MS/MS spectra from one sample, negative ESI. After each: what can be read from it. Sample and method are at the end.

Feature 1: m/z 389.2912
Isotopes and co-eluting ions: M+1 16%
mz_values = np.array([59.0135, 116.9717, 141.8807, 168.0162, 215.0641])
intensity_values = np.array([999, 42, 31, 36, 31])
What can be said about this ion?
The ion is C21H41O6-. Elutes at 10.9 min. Collision energy 35.
Peak formulas, by exact mass: 59.0135: C2H3O2-

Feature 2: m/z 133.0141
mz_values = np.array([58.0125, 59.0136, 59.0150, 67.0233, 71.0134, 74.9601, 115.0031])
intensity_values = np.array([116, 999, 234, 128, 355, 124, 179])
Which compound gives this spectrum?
The ion is C4H5O5-. Elutes at 10.9 min. Collision energy 35.
Peak formulas, by exact mass: 115.0031: C4H3O4- (loss of H2O) | 71.0134: C3H3O2- (loss of CH2O3) | 59.0136: C2H3O2- (loss of C2H2O3)

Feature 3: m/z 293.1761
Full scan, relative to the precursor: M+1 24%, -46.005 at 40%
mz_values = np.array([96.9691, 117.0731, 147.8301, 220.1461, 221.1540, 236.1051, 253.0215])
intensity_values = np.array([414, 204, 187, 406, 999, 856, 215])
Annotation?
The ion is C17H25O4-. Elutes at 10.9 min. Collision energy 35.
Peak formulas, by exact mass: 236.1051: C13H16O4-• | 221.1540: C14H21O2- (loss of C3H4O2) | 220.1461: C14H20O2-•

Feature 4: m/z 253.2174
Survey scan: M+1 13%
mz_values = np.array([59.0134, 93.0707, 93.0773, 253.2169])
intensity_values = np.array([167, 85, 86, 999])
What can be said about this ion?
The ion is C16H29O2-. Elutes at 10.9 min. Collision energy 35.
Possible structures for C16H30O2 [M-H]- (probability): 11Z-Tetradecenyl acetate, CCC=CCCCCCCCCCCOC(C)=O: 23% | something else: 77%
Peak formulas, by exact mass: 253.2169: C16H29O2- (precursor) | 93.0707: C7H9- | 59.0134: C2H3O2-

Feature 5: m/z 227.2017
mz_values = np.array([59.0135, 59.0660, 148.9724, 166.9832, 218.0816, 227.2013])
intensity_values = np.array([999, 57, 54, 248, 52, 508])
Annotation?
Likely formula C14H28O2 ([M-H]-, ion C14H27O2-). Elutes at 10.9 min. Collision energy 35.
Possible structures for C14H28O2 [M-H]- (probability): Dodecyl acetate, CCCCCCCCCCCCOC(C)=O: 11% | Myristic acid, CCCCCCCCCCCCCC(=O)O: 10% | something else: 79%
Peak formulas, by exact mass: 227.2013: C14H27O2- (precursor) | 59.0135: C2H3O2-

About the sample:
Organism: Vibrio cholerae
MS platform: Thermo Fusion Orbitrap
Study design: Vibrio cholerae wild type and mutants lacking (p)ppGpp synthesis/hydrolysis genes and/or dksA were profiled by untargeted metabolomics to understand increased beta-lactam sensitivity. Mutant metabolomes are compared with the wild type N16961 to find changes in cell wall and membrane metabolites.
Material: bacterial cells
Method: hilic neg
Strain: N16961 background
Dataset: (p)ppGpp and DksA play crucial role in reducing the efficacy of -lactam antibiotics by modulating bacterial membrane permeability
